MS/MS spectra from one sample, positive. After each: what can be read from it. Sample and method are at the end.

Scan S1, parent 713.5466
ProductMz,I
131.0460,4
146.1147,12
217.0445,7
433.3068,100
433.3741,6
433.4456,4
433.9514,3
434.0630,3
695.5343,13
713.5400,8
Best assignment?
Not annotated. RT = 17.1 min

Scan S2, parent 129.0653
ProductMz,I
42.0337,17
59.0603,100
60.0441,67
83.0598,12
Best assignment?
Composition C5H9N2O2+; not identified further. RT = 17.4 min

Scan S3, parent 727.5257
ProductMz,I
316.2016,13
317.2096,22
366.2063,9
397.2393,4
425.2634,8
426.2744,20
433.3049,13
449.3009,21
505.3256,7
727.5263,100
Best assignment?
Not annotated. RT = 17.5 min

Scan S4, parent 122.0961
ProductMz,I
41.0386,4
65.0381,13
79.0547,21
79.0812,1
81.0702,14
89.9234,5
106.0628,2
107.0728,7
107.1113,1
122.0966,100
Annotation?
Composition C8H12N+; not identified further. Class: Pyridines and derivatives. RT = 17.5 min

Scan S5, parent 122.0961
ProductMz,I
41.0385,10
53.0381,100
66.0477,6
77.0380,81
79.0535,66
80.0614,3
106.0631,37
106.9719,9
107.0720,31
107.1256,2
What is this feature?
Composition C8H12N+; not identified further. RT = 17.5 min

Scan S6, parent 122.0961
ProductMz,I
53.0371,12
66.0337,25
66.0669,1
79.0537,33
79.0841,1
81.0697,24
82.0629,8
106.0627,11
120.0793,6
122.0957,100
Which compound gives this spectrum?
Composition C8H12N+; not identified further. RT = 17.3 min

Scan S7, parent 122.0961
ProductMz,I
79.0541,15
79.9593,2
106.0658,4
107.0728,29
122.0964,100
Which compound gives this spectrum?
C8H12N+; most likely C8H11N as [M+H]+. No structure assigned. RT = 17.5 min.
Candidates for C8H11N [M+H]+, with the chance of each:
  2,4,6-Trimethylpyridine, Cc1cc(C)nc(C)c1, p=26%
  N,N-Dimethylaniline, CN(C)c1ccccc1, p=6%
  2,5-Xylidine, Cc1ccc(C)c(N)c1, p=6%
  something else, p=62%

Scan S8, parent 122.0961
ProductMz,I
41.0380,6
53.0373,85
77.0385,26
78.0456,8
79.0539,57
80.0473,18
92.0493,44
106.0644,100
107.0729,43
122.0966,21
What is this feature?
Composition C8H12N+; not identified further. Class: Pyridines and derivatives. RT = 17.4 min

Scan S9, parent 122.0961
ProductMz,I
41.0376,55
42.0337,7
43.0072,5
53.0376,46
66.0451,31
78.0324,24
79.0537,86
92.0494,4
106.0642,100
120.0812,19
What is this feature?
C8H12N+; most likely C8H11N as [M+H]+. No structure assigned. RT = 17.2 min.
Candidates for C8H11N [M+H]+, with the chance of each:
  2,4,6-Trimethylpyridine, Cc1cc(C)nc(C)c1, p=21%
  2,3,6-trimethylpyridine, Cc1ccc(C)c(C)n1, p=6%
  2,3,5-Trimethylpyridine, Cc1cnc(C)c(C)c1, p=5%
  2,4,5-trimethylpyridine, Cc1cc(C)c(C)cn1, p=4%
  something else, p=64%

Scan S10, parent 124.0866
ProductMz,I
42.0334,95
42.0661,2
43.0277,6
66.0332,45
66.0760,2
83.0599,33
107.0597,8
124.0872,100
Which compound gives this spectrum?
Composition C6H10N3+; not identified further. RT = 17.2 min

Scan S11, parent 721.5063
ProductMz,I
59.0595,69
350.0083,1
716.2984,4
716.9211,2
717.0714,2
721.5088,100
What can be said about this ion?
Unknown. RT = 16.8 min

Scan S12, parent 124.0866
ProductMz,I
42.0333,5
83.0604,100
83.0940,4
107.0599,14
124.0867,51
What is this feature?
Composition C6H10N3+; not identified further. RT = 17.2 min

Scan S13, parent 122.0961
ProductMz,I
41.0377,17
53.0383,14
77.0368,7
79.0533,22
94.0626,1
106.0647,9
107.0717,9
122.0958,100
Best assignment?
Composition C8H12N+; not identified further. Class: Pyridines and derivatives. RT = 17.4 min

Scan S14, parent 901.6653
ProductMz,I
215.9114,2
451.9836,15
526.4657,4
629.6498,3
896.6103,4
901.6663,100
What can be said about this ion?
Unassigned. RT = 17.4 min

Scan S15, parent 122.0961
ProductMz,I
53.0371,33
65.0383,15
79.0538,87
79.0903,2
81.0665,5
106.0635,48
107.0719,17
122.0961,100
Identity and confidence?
C8H12N+; most likely C8H11N as [M+H]+. No structure assigned. Class: Pyridines and derivatives. RT = 17.2 min.
Candidates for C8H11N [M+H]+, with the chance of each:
  2,4,6-Trimethylpyridine, Cc1cc(C)nc(C)c1, p=48%
  2,3,6-trimethylpyridine, Cc1ccc(C)c(C)n1, p=6%
  something else, p=46%

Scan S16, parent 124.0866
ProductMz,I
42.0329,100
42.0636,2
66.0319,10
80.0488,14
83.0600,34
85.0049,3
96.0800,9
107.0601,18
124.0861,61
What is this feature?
Composition C6H10N3+; not identified further. RT = 17.0 min

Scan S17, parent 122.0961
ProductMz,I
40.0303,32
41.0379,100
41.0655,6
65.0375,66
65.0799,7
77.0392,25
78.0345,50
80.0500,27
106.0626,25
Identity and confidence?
C8H12N+; most likely C8H11N as [M+H]+. No structure assigned. RT = 17.3 min.
Candidates, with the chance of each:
  Propylpyridine, CCCc1ccccn1 as [M+H]+, p=23%
  1-propylpyridin-1-ium, CCC[n+]1ccccc1 as [M]+, p=8%
  3-propan-2-ylpyridine, CC(C)c1cccnc1 as [M+H]+, p=3%
  something else, p=66%

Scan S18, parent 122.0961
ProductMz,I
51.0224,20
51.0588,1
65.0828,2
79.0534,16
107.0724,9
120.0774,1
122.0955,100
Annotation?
C8H12N+; most likely C8H11N as [M+H]+. No structure assigned. RT = 17.0 min.
Candidates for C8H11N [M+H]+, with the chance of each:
  2,5-Xylidine, Cc1ccc(C)c(N)c1, p=31%
  3,5-Xylidine, Cc1cc(C)cc(N)c1, p=16%
  2,4-Dimethylaniline, Cc1ccc(N)c(C)c1, p=13%
  2,4,6-Trimethylpyridine, Cc1cc(C)nc(C)c1, p=6%
  something else, p=34%

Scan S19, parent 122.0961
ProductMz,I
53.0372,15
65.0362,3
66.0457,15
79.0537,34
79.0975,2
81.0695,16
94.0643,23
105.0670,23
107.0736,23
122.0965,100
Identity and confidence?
Composition C8H12N+; not identified further. Class: Benzene and substituted derivatives. RT = 17.5 min

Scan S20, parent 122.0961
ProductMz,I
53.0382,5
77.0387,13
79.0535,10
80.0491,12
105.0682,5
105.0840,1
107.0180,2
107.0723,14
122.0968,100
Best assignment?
C8H12N+; most likely C8H11N as [M+H]+. No structure assigned. Class: Pyridines and derivatives. RT = 17.0 min.
Candidates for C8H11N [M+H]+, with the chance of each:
  2,4,6-Trimethylpyridine, Cc1cc(C)nc(C)c1, p=17%
  2,3,6-trimethylpyridine, Cc1ccc(C)c(C)n1, p=9%
  something else, p=74%

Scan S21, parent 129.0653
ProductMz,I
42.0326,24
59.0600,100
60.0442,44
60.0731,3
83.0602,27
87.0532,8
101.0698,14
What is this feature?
Composition C5H9N2O2+; not identified further. RT = 17.2 min

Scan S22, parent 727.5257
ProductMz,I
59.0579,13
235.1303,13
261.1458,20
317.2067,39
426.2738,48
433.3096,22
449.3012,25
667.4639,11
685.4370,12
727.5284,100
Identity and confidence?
Not annotated. RT = 17.5 min

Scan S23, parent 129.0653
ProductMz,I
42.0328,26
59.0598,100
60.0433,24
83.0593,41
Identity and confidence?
Composition C5H9N2O2+; not identified further. RT = 17.0 min

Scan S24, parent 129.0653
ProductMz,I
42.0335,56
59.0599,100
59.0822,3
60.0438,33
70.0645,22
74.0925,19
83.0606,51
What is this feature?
Composition C5H9N2O2+; not identified further. RT = 17.5 min

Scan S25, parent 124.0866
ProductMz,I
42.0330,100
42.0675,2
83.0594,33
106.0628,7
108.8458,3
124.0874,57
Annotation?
Composition C6H10N3+; not identified further. RT = 17.1 min

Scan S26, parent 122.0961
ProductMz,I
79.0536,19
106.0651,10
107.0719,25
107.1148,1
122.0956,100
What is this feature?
C8H12N+; most likely C8H11N as [M+H]+. No structure assigned. Class: Pyridines and derivatives. RT = 17.1 min.
Candidates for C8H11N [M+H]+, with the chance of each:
  2,4,6-Trimethylpyridine, Cc1cc(C)nc(C)c1, p=21%
  2,3,6-trimethylpyridine, Cc1ccc(C)c(C)n1, p=4%
  something else, p=75%

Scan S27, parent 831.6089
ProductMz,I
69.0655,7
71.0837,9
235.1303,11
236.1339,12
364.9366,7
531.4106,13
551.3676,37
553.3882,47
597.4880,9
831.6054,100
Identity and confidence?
No confident match or formula. RT = 17.5 min

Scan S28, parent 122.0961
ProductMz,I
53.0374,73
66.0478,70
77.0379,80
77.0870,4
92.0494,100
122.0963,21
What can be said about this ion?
Composition C8H12N+; not identified further. RT = 17.0 min

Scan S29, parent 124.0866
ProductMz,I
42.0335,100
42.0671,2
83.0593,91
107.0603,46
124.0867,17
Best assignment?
Composition C6H10N3+; not identified further. RT = 16.9 min

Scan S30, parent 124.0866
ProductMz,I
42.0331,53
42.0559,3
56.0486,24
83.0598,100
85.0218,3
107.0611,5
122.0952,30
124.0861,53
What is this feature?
Composition C6H10N3+; not identified further. RT = 17.3 min

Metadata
Species: Aspergillus section Flavi
Acquired on: Agilent Quadrupole Time-of-Flight LC/MS
Preparation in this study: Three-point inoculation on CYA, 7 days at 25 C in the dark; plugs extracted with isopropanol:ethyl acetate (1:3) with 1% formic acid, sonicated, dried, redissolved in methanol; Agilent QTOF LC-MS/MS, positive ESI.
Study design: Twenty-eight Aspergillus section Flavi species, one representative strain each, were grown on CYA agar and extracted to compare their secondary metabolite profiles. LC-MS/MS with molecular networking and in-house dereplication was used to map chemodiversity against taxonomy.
This injection: extract: isopropanol:ethyl acetate (1:3) with 1% formic acid; time: 7 days; medium: Czapek yeast agar (CYA); material: agar culture plugs
Study: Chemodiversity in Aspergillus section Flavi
